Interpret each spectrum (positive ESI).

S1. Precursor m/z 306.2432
'91.054' '27' [C7H7+] | '120.082' '9' | '121.067' '7'
'124.074' '6' | '135.064' '10' | '149.981' '6'
'156.044' '6' | '159.025' '5' | '171.113' '5'
'181.102' '10' | '186.087' '6' | '187.146' '6'
'188.058' '5' | '188.942' '6' | '191.079' '6'
'193.088' '6' | '196.781' '6' | '207.904' '6'
'211.187' '6' | '214.004' '5' | '214.045' '5'
'214.179' '100' [C12H24NO2+ (C7H8 lost)] | '215.179' '25' | '250.091' '6'
'260.030' '6' | '263.080' '8' | '285.166' '5'
'306.242' '93'
Best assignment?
The ion is C19H32NO2+. tR 313 s.

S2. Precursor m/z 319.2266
'105.068' '22' | '107.086' '20' [C8H11+] | '109.100' '54' [C8H13+]
'119.085' '24' [C9H11+] | '121.101' '55' [C9H13+] | '123.115' '17'
'133.100' '36' [C10H13+] | '135.116' '31' [C10H15+] | '139.111' '20' [C9H15O+]
'145.100' '20' [C11H13+] | '147.116' '56' [C11H15+] | '149.132' '27' [C11H17+]
'159.115' '27' [C12H15+] | '161.132' '13' [C12H17+] | '163.111' '12' [C11H15O+]
'163.148' '15' [C12H19+] | '165.129' '21' | '173.131' '22' [C13H17+]
'185.129' '14' | '191.143' '20' [C13H19O+] | '199.148' '20' [C15H19+]
'203.141' '12' | '255.210' '100' [C19H27+ (CH2O2 + H2O lost)] | '256.214' '18'
'273.220' '69' [C19H29O+ (CH2O2 lost)] | '283.204' '34' [C20H27O+ (2 H2O lost)] | '301.214' '29' [C20H29O2+ (H2O lost)]
'319.225' '25' [C20H31O3+ precursor]
What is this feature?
The ion is C20H31O3+. tR 342 s.

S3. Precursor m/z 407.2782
'105.069' '16' [C8H9+] | '107.085' '15' [C8H11+] | '133.100' '23' [C10H13+]
'145.100' '33' [C11H13+] | '147.116' '22' [C11H15+] | '157.100' '20' [C12H13+]
'159.116' '21' [C12H15+] | '161.131' '16' [C12H17+] | '163.112' '16'
'171.114' '15' | '185.134' '18' | '197.131' '31' [C15H17+]
'199.147' '26' [C15H19+] | '211.146' '25' | '213.162' '43' [C16H21+]
'214.165' '17' | '223.148' '17' | '225.163' '15'
'231.176' '19' | '243.137' '29' | '245.153' '15' [C16H21O2+]
'257.152' '15' | '307.241' '59' [C23H31+] | '325.252' '29' [C23H33O+ (CH6O4 lost)]
'335.236' '27' [C24H31O+ (H8O4 lost)] | '353.246' '100' [C24H33O2+ (3 H2O lost)] | '354.250' '17'
'371.257' '28' [C24H35O3+ (2 H2O lost)]
Best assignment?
3-alpha-7-beta-12-keto, C24H38O5, [M+H]+, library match (level 2). SMILES CC(CCC(=O)O)C1CCC2C3C(O)CC4CC(O)CCC4(C)C3CC(=O)C12C. tR 348 s.

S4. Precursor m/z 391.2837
'105.070' '12' [C8H9+] | '107.085' '11' [C8H11+] | '119.085' '13' [C9H11+]
'121.100' '7' [C9H13+] | '131.084' '9' [C10H11+] | '133.100' '15' [C10H13+]
'135.116' '9' [C10H15+] | '145.100' '22' [C11H13+] | '147.116' '21' [C11H15+]
'157.101' '10' [C12H13+] | '159.116' '15' [C12H15+] | '161.132' '17' [C12H17+]
'171.116' '9' [C13H15+] | '173.131' '17' [C13H17+] | '175.148' '8' [C13H19+]
'187.147' '8' [C14H19+] | '199.148' '12' [C15H19+] | '201.162' '9'
'207.137' '11' [C13H19O2+] | '213.163' '21' [C16H21+] | '215.178' '8' [C16H23+]
'227.178' '8' [C17H23+] | '241.194' '9' [C18H25+] | '261.182' '8'
'319.241' '11' [C24H31+ (H8O4 lost)] | '337.250' '24' [C24H33O+ (3 H2O lost)] | '355.263' '100' [C24H35O2+ (2 H2O lost)]
'356.265' '21'
What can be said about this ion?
The ion is C24H39O4+. tR 364 s.

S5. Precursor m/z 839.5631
'355.261' '6' [C24H35O2+] | '356.262' '4' | '374.278' '3'
'414.227' '3' | '429.258' '14' [C24H38NaO5+] | '430.268' '6'
'431.275' '100' [C24H40NaO5+] | '432.279' '35' | '433.280' '5'
'449.286' '19' [C24H42NaO6+] | '450.291' '6'
Which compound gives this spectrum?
The ion is C48H80NaO10+. tR 366 s.

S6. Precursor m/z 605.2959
'180.102' '11' [C10H14NO2+] | '271.142' '6' [C16H19N2O2+] | '273.126' '5' [C20H17O+]
'287.140' '4' | '299.138' '68' [C17H19N2O3+] | '300.143' '22'
'301.157' '15' [C22H21O+] | '303.165' '7' [C12H23N4O5+] | '305.151' '7'
'345.146' '4' | '346.155' '4' | '392.198' '7' [C28H26NO+]
'409.198' '4' | '447.241' '4' [C31H31N2O+] | '452.218' '37'
'453.221' '19' | '454.233' '4' | '460.173' '4' [C27H26NO6+]
'462.200' '36' [C26H28N3O5+] | '463.204' '12' | '480.213' '100'
'481.217' '44' | '482.218' '17' | '569.281' '4'
'587.286' '42' [C33H39N4O6+ (H2O lost)] | '588.286' '14' | '589.291' '4'
'603.322' '5'
Annotation?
Likely formula C33H40N4O7 ([M+H]+, ion C33H41N4O7+). tR 370 s.

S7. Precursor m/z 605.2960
'180.100' '10' [C10H14NO2+] | '217.130' '4' | '271.144' '6' [C16H19N2O2+]
'273.125' '5' | '281.134' '4' | '289.150' '5'
'297.121' '7' [C17H17N2O3+] | '299.138' '64' [C17H19N2O3+] | '300.140' '22'
'301.149' '11' [C12H21N4O5+] | '303.167' '10' | '305.150' '6'
'380.186' '4' | '390.172' '5' | '421.224' '4' [C29H29N2O+]
'452.216' '53' [C25H30N3O5+] | '452.282' '4' | '453.217' '13'
'454.216' '4' | '462.202' '39' | '463.206' '15'
'464.212' '7' | '478.195' '5' [C26H28N3O6+] | '480.212' '100'
'481.216' '33' | '482.221' '13' | '587.283' '35' [C33H39N4O6+ (H2O lost)]
'588.288' '16'
Which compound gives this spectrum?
Likely formula C33H40N4O7 ([M+H]+, ion C33H41N4O7+). tR 373 s.

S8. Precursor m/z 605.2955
'144.078' '9' | '148.074' '8' [C9H10NO+] | '166.086' '15' [C9H12NO2+]
'180.101' '20' [C10H14NO2+] | '255.145' '8' [C11H19N4O3+] | '271.140' '14' [C13H21NO5+•]
'273.117' '8' | '299.138' '75' [C17H19N2O3+] | '300.141' '20'
'301.151' '12' [C14H23NO6+•] | '302.167' '8' | '305.151' '15' [C19H19N3O+•]
'434.208' '10' [C30H28NO2+] | '452.216' '73' [C25H30N3O5+] | '452.281' '8'
'453.221' '24' | '454.226' '9' | '462.204' '38' [C31H28NO3+]
'463.205' '21' | '464.230' '8' [C30H30N3O2+] | '478.195' '8' [C26H28N3O6+]
'480.212' '100' | '481.217' '31' | '482.218' '16'
'585.267' '11' | '587.287' '40' | '588.286' '11'
'589.286' '9'
Annotation?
Likely formula C33H40N4O7 ([M+H]+, ion C33H41N4O7+). tR 375 s.

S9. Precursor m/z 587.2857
'166.083' '9' | '283.137' '8' | '297.123' '10' [C17H17N2O3+]
'299.134' '13' [C12H19N4O5+] | '301.147' '8' | '343.127' '14' [C18H19N2O5+]
'343.167' '13' [C24H23O2+] | '344.172' '22' [C19H24N2O4+•] | '345.177' '8'
'348.208' '15' | '360.207' '16' | '375.156' '7'
'390.182' '12' | '403.192' '12' [C29H25NO+•] | '404.204' '10'
'405.195' '13' [C28H25N2O+] | '412.160' '8' | '418.202' '12' [C29H26N2O+•]
'419.219' '16' | '448.188' '15' [C30H26NO3+] | '462.203' '77' [C31H28NO3+]
'462.265' '9' | '463.206' '100' [C26H29N3O5+•] | '464.213' '55'
'465.224' '33' | '466.224' '10' | '585.269' '10'
'587.287' '18' [C33H39N4O6+ precursor]
What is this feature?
Likely formula C33H38N4O6 ([M+H]+, ion C33H39N4O6+). tR 376 s.
Ranked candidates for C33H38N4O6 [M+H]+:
- C=CC1=C(C)C(Cc2[nH]c(C=c3[nH]c(=CC4=NC(=O)C(C)C4=CC)c(C)c3CCC(=O)O)c(CCC(=O)O)c2C)NC1=O, p=0.30
- other, p=0.70

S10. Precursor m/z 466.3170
'133.101' '7' [C10H13+] | '145.100' '9' [C11H13+] | '147.116' '8' [C11H15+]
'157.101' '9' [C12H13+] | '158.081' '22' [C7H12NO3+] | '159.116' '13' [C12H15+]
'171.116' '8' [C13H15+] | '183.116' '7' [C14H15+] | '185.132' '10' [C14H17+]
'199.147' '19' [C15H19+] | '209.132' '32' [C16H17+] | '211.147' '14' [C16H19+]
'213.163' '26' [C16H21+] | '225.163' '10' [C17H21+] | '227.142' '36' [C16H19O+]
'227.178' '16' [C17H23+] | '229.157' '8' [C16H21O+] | '241.194' '11' [C18H25+]
'243.173' '8' [C17H23O+] | '293.225' '6' | '295.241' '9'
'319.241' '42' [C24H31+] | '320.244' '11' | '337.252' '82' [C24H33O+]
'338.255' '19' | '412.285' '100' | '413.287' '26'
'430.294' '8'
Which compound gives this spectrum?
[M+H]+, C26H43NO6, CC(CCC(=O)NCC(=O)O)C1CCC2C3C(O)CC4CC(O)CCC4(C)C3CC(O)C12C, glycocholic acid [level 2]. tR 384 s.

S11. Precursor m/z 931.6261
'319.241' '3' | '337.252' '25' [C24H33O+] | '338.255' '5'
'412.284' '100' [C26H38NO3+] | '413.287' '31' | '414.290' '4'
'430.294' '76' [C26H40NO4+] | '431.296' '20' | '432.303' '5'
'448.304' '28' [C26H42NO5+] | '449.307' '7' | '466.315' '31' [C26H44NO6+]
'467.319' '7'
Which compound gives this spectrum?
The ion is C52H87N2O12+. tR 385 s.
Ranked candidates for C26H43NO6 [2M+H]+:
- glycocholic acid, CC(CCC(=O)NCC(=O)O)C1CCC2C3C(O)CC4CC(O)CCC4(C)C3CC(O)C12C, p=0.30
- other, p=0.70

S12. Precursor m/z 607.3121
'124.076' '11' [C7H10NO+] | '148.074' '42' [C9H10NO+] | '166.087' '64'
'167.090' '9' | '168.101' '7' [C9H14NO2+] | '180.101' '50' [C10H14NO2+]
'181.105' '7' | '232.095' '6' | '245.126' '10'
'257.129' '8' | '271.143' '6' [C16H19N2O2+] | '273.161' '6'
'287.142' '13' [C21H19O+] | '288.144' '7' | '291.170' '24'
'292.176' '11' | '299.138' '7' [C17H19N2O3+] | '301.154' '100' [C17H21N2O3+]
'302.157' '23' | '303.130' '16' | '303.169' '28' [C17H23N2O3+]
'304.171' '7' | '305.147' '27' | '414.296' '7'
'470.254' '10' [C30H34N2O3+•] | '471.269' '6' | '480.217' '6'
'488.266' '9'
Best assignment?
Likely formula C33H42N4O7 ([M+H]+, ion C33H43N4O7+). Likely class: Tetrapyrroles and derivatives. tR 389 s.

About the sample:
Organisms in the study include: Homo sapiens, Rattus norvegicus
MS platform: maXis
Preparation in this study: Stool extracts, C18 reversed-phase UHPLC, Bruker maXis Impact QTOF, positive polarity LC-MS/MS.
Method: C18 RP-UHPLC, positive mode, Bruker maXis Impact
Material: stool
Dataset: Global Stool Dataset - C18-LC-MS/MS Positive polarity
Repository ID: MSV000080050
